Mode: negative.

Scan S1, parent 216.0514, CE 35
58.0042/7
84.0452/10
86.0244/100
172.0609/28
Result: The ion is C8H10NO6-. Estimated probability 0.92. Observed at 3.2 min.
Chance of each structure for C8H11NO6 [M-H]-: 0.09 2-(2-oxopropanoylamino)pentanedioic acid, CC(=O)C(=O)NC(CCC(=O)O)C(=O)O; 0.05 4-aminocyclopentane-1,2,4-tricarboxylic acid, NC1(C(=O)O)CC(C(=O)O)C(C(=O)O)C1; 0.03 1-(carboxymethyl)pyrrolidine-2,5-dicarboxylic acid, O=C(O)CN1C(C(=O)O)CCC1C(=O)O; 0.83 none of these
Annotated peaks: 172.0609 C7H10NO4- loss of CO2; 86.0244 C3H4NO2- loss of C5H6O4; 84.0452 C4H6NO- loss of C4H4O5

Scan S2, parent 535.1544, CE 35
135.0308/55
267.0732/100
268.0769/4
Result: The ion is C20H23N8O10-. Likely class: Purine nucleosides. Estimated probability 0.99. Observed at 3.2 min.
Annotated peaks: 135.0308 C5H3N4O-

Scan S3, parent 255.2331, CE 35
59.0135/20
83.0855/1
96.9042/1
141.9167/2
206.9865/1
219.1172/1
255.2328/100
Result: The ion is C16H31O2-. Estimated probability 0.90. Observed at 3.2 min.
Chance of each structure for C16H32O2 [M-H]-: 0.08 tetradecan-2-yl acetate, CCCCCCCCCCCCC(C)OC(C)=O; 0.05 Tetradecyl acetate, CCCCCCCCCCCCCCOC(C)=O; 0.05 tetradecan-6-yl acetate, CCCCCCCCC(CCCCC)OC(C)=O; 0.04 tetradecan-7-yl acetate, CCCCCCCC(CCCCCC)OC(C)=O; 0.78 none of these
Annotated peaks: 255.2328 precursor; 83.0855 C6H11- loss of C10H20O2; 59.0135 C2H3O2- loss of C14H28

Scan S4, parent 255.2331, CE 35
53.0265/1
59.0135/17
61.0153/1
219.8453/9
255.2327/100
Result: The ion is C16H31O2-. Estimated probability 0.93. Observed at 3.2 min.
Annotated peaks: 255.2327 precursor; 59.0135 C2H3O2- loss of C14H28

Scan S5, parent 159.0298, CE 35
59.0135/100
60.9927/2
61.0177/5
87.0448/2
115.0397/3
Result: The ion is C6H7O5-. Estimated probability 1.00. Observed at 3.1 min.
Annotated peaks: 59.0135 C2H3O2- loss of C4H4O3

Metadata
Source: Vibrio cholerae
Instrument: Thermo Fusion Orbitrap
Study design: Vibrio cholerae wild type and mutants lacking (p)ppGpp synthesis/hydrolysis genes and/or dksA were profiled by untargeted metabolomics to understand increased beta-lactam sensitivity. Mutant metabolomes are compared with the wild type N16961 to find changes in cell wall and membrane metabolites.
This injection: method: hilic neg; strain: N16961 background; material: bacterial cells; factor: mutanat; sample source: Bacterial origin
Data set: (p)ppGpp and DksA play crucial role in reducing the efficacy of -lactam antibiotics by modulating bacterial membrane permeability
